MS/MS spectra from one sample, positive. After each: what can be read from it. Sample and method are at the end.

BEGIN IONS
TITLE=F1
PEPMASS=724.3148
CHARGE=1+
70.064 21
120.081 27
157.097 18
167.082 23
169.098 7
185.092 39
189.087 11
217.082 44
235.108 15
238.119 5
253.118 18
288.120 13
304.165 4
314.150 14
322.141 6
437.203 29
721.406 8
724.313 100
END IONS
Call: Likely formula C31H45N7O13 ([M+H]+, ion C31H46N7O13+). Eluted at 231 s.
Peak assignments: 724.313 C31H46N7O13+ precursor; 314.150 C17H20N3O3+; 304.165 C16H22N3O3+; 238.119 C11H16N3O3+; 235.108 C12H15N2O3+; 185.092 C8H13N2O3+; 169.098 C8H13N2O2+; 167.082 C8H11N2O2+; 157.097 C7H13N2O2+; 120.081 C8H10N+; 70.064 C4H8N+

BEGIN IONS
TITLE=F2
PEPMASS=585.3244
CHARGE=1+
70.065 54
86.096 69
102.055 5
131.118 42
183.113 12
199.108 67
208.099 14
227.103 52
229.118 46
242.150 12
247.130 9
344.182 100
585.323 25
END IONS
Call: Likely formula C26H44N6O9 ([M+H]+, ion C26H45N6O9+). Class: Carboxylic acids and derivatives. Eluted at 236 s.
Peak assignments: 585.323 C26H45N6O9+ precursor; 242.150 C11H20N3O3+; 199.108 C9H15N2O3+; 183.113 C9H15N2O2+; 131.118 C6H15N2O+; 102.055 C4H8NO2+; 86.096 C5H12N+; 70.065 C4H8N+
Possible structures for C26H44N6O9 [M+H]+ (probability): CC(C)CC(N)C(=O)NC(CCC(N)=O)C(=O)N1CCCC1C(=O)NC(CCC(=O)O)C(=O)NC(C(=O)O)C(C)C (in silico) (0.10); not listed (0.90)

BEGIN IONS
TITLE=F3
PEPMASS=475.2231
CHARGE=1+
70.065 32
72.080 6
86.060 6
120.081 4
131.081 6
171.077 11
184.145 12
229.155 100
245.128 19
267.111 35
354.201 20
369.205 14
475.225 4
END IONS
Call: Likely formula C20H34N4O7S ([M+H]+, ion C20H35N4O7S+). Eluted at 238 s.
Peak assignments: 475.225 C20H35N4O7S+ precursor; 354.201 C17H28N3O5+ (loss of C3H7NO2S); 245.128 C14H17N2O2+; 229.155 C11H21N2O3+; 184.145 C9H18N3O+; 171.077 C7H11N2O3+; 131.081 C5H11N2O2+; 120.081 C8H10N+; 86.060 C4H8NO+; 72.080 C4H10N+; 70.065 C4H8N+

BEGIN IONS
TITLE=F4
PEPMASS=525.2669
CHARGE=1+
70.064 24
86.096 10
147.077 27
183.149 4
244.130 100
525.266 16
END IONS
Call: Ion formula C23H37N6O8+; adduct and structure open. Eluted at 231 s.
Peak assignments: 525.266 C23H37N6O8+ precursor; 244.130 C10H18N3O4+; 183.149 C10H19N2O+; 147.077 C5H11N2O3+; 86.096 C5H12N+; 70.064 C4H8N+

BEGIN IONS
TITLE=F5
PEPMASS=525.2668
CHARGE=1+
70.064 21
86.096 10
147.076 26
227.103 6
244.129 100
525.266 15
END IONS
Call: Ion formula C23H37N6O8+; adduct and structure open. Eluted at 232 s.
Peak assignments: 525.266 C23H37N6O8+ precursor; 244.129 C10H18N3O4+; 147.076 C5H11N2O3+; 86.096 C5H12N+; 70.064 C4H8N+

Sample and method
Species: Burkholderia dolosa
Acquired on: impact II
Strain: AU0645
Time: 48 h
Medium: LB
Extract: solid-phase extraction
Dataset: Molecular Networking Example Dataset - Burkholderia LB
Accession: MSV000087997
